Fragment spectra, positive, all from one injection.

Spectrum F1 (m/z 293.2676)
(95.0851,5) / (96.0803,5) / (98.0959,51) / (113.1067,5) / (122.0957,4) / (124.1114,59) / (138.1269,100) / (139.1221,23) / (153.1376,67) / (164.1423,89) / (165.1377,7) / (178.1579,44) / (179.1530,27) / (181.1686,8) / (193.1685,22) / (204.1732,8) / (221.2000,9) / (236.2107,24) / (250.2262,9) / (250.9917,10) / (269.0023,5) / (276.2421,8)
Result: C17H33N4+; most likely C17H32N4 as [M+H]+. No structure assigned. (p = 0.95). tR 1983 s.
Peaks:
276.2421 C17H30N3+
250.2262 C15H28N3+
236.2107 C14H26N3+
221.2000 C14H25N2+
204.1732 C14H22N+
193.1685 C12H21N2+
181.1686 C11H21N2+
179.1530 C11H19N2+
178.1579 C12H20N+
165.1377 C10H17N2+
164.1423 C11H18N+
153.1376 C9H17N2+
139.1221 C8H15N2+
138.1269 C9H16N+
124.1114 C8H14N+
122.0957 C8H12N+
113.1067 C6H13N2+
98.0959 C6H12N+
96.0803 C6H10N+
95.0851 C7H11+

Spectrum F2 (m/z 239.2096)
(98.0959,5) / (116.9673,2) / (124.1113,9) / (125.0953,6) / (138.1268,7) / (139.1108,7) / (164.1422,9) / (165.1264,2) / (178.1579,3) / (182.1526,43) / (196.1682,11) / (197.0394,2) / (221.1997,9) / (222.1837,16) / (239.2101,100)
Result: C14H27N2O+; most likely C14H26N2O as [M+H]+. No structure assigned. (p = 0.72). tR 1989 s.
Peaks:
239.2101 C14H27N2O+ precursor
222.1837 C14H24NO+
221.1997 C14H25N2+
196.1682 C12H22NO+
182.1526 C11H20NO+
178.1579 C12H20N+
164.1422 C11H18N+
139.1108 C9H15O+
138.1268 C9H16N+
125.0953 C8H13O+
124.1113 C8H14N+
98.0959 C6H12N+

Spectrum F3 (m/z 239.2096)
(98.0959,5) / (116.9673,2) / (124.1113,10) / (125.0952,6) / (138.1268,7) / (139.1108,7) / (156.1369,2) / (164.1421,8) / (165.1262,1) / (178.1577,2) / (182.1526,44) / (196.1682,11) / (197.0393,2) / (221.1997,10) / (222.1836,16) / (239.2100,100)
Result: C14H27N2O+; most likely C14H26N2O as [M+H]+. No structure assigned. (p = 0.72). tR 2062 s.
Peaks:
239.2100 C14H27N2O+ precursor
222.1836 C14H24NO+
221.1997 C14H25N2+
196.1682 C12H22NO+
182.1526 C11H20NO+
178.1577 C12H20N+
164.1421 C11H18N+
139.1108 C9H15O+
138.1268 C9H16N+
125.0952 C8H13O+
124.1113 C8H14N+
98.0959 C6H12N+

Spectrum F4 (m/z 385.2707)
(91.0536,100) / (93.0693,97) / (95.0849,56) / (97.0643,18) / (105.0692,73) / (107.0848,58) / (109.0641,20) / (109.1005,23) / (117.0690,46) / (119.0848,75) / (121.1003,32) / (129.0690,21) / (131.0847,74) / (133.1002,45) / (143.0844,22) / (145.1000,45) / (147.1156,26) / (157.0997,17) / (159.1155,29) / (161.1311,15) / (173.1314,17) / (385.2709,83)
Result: The ion is C25H37O3+. (p = 1.00). tR 2054 s.
Peaks:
385.2709 C25H37O3+ precursor
173.1314 C13H17+
161.1311 C12H17+
159.1155 C12H15+
157.0997 C12H13+
147.1156 C11H15+
145.1000 C11H13+
143.0844 C11H11+
133.1002 C10H13+
131.0847 C10H11+
129.0690 C10H9+
121.1003 C9H13+
119.0848 C9H11+
117.0690 C9H9+
109.1005 C8H13+
109.0641 C7H9O+
107.0848 C8H11+
105.0692 C8H9+
97.0643 C6H9O+
95.0849 C7H11+
93.0693 C7H9+
91.0536 C7H7+

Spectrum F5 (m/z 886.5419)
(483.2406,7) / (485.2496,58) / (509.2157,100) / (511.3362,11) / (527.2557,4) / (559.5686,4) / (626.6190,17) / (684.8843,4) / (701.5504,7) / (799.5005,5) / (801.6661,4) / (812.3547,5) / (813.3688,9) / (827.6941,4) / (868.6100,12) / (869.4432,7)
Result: No annotation. tR 1994 s.

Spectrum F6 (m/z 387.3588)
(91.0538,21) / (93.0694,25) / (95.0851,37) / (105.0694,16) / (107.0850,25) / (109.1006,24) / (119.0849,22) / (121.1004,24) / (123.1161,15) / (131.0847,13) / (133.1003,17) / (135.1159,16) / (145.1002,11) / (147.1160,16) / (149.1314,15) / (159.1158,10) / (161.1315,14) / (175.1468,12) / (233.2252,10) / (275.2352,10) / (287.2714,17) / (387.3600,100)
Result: The ion is C27H47O+. (p = 1.00). tR 2050 s.
Peaks:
387.3600 C27H47O+ precursor
287.2714 C21H35+
275.2352 C19H31O+
233.2252 C17H29+
175.1468 C13H19+
161.1315 C12H17+
159.1158 C12H15+
149.1314 C11H17+
147.1160 C11H15+
145.1002 C11H13+
135.1159 C10H15+
133.1003 C10H13+
131.0847 C10H11+
123.1161 C9H15+
121.1004 C9H13+
119.0849 C9H11+
109.1006 C8H13+
107.0850 C8H11+
105.0694 C8H9+
95.0851 C7H11+
93.0694 C7H9+
91.0538 C7H7+
Chance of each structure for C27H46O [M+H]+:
Cholesterol, CC(C)CCCC(C)C1CCC2C3CC=C4CC(O)CCC4(C)C3CCC12C 30%
CC(C)CCCC(C)C1CCC2C1CCC1C2CC=C2CC(C)(O)CCC21C 4%
none of these 66%

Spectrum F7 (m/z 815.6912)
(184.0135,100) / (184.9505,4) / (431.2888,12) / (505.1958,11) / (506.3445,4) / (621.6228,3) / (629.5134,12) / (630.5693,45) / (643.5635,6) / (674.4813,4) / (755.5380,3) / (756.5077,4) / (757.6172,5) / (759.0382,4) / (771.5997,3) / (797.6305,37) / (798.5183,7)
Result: Unknown. tR 2064 s.

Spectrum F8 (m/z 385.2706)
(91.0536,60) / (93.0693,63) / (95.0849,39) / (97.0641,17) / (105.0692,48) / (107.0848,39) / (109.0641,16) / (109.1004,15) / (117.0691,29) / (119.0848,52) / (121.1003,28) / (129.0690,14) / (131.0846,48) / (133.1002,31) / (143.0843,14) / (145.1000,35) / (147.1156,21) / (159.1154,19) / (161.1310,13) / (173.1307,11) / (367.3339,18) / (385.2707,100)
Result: The ion is C25H37O3+. (p = 1.00). tR 1992 s.
Peaks:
385.2707 C25H37O3+ precursor
173.1307 C13H17+
161.1310 C12H17+
159.1154 C12H15+
147.1156 C11H15+
145.1000 C11H13+
143.0843 C11H11+
133.1002 C10H13+
131.0846 C10H11+
129.0690 C10H9+
121.1003 C9H13+
119.0848 C9H11+
117.0691 C9H9+
109.1004 C8H13+
109.0641 C7H9O+
107.0848 C8H11+
105.0692 C8H9+
97.0641 C6H9O+
95.0849 C7H11+
93.0693 C7H9+
91.0536 C7H7+

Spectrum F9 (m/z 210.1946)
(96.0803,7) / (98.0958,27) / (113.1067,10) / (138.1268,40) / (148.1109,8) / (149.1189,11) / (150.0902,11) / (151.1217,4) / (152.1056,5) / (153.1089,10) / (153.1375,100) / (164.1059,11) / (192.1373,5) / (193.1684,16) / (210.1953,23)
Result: C12H24N3+; most likely C12H23N3 as [M+H]+. No structure assigned. (p = 0.85). tR 2068 s.
Peaks:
210.1953 C12H24N3+ precursor
193.1684 C12H21N2+
153.1375 C9H17N2+
149.1189 C10H15N+•
138.1268 C9H16N+
113.1067 C6H13N2+
98.0958 C6H12N+
96.0803 C6H10N+

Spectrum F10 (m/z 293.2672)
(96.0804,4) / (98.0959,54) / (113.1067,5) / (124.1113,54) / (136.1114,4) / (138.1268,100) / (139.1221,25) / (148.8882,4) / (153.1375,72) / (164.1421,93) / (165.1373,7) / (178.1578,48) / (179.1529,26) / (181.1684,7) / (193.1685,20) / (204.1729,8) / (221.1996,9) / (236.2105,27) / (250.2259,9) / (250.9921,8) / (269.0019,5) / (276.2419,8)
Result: C17H33N4+; most likely C17H32N4 as [M+H]+. No structure assigned. (p = 0.95). tR 2043 s.
Peaks:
276.2419 C17H30N3+
250.2259 C15H28N3+
236.2105 C14H26N3+
221.1996 C14H25N2+
204.1729 C14H22N+
193.1685 C12H21N2+
181.1684 C11H21N2+
179.1529 C11H19N2+
178.1578 C12H20N+
165.1373 C10H17N2+
164.1421 C11H18N+
153.1375 C9H17N2+
139.1221 C8H15N2+
138.1268 C9H16N+
136.1114 C9H14N+
124.1113 C8H14N+
113.1067 C6H13N2+
98.0959 C6H12N+
96.0804 C6H10N+

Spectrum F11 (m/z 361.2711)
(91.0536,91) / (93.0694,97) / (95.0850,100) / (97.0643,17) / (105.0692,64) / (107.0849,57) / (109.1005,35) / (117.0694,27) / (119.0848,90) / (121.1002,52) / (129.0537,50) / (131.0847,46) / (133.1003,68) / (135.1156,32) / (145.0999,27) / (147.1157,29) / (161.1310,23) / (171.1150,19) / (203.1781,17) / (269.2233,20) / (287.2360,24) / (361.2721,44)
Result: The ion is C23H37O3+. (p = 1.00). tR 2056 s.
Peaks:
361.2721 C23H37O3+ precursor
287.2360 C20H31O+
269.2233 C20H29+
203.1781 C15H23+
171.1150 C13H15+
161.1310 C12H17+
147.1157 C11H15+
145.0999 C11H13+
135.1156 C10H15+
133.1003 C10H13+
131.0847 C10H11+
129.0537 C6H9O3+
121.1002 C9H13+
119.0848 C9H11+
117.0694 C9H9+
109.1005 C8H13+
107.0849 C8H11+
105.0692 C8H9+
97.0643 C6H9O+
95.0850 C7H11+
93.0694 C7H9+
91.0536 C7H7+

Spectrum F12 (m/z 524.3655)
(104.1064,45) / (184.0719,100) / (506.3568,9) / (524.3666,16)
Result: lysophosphatidylcholine; LPC 18:0; C26H54NO7P; [M+H]+. tR 1972 s.
Peaks:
524.3666 C26H55NO7P+ precursor
506.3568 C26H53NO6P+
184.0719 C5H15NO4P+
104.1064 C5H14NO+

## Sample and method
Organism: Mus musculus
Sample: strain: C57BL/6J; material: lung; method: LC-MS/MS lipidomics, HSS T3 column, Velos Orbitrap, positive mode
Data set: Lipidomics reveals dramatic lipid compositional changes in the maturing postnatal lung
Keywords: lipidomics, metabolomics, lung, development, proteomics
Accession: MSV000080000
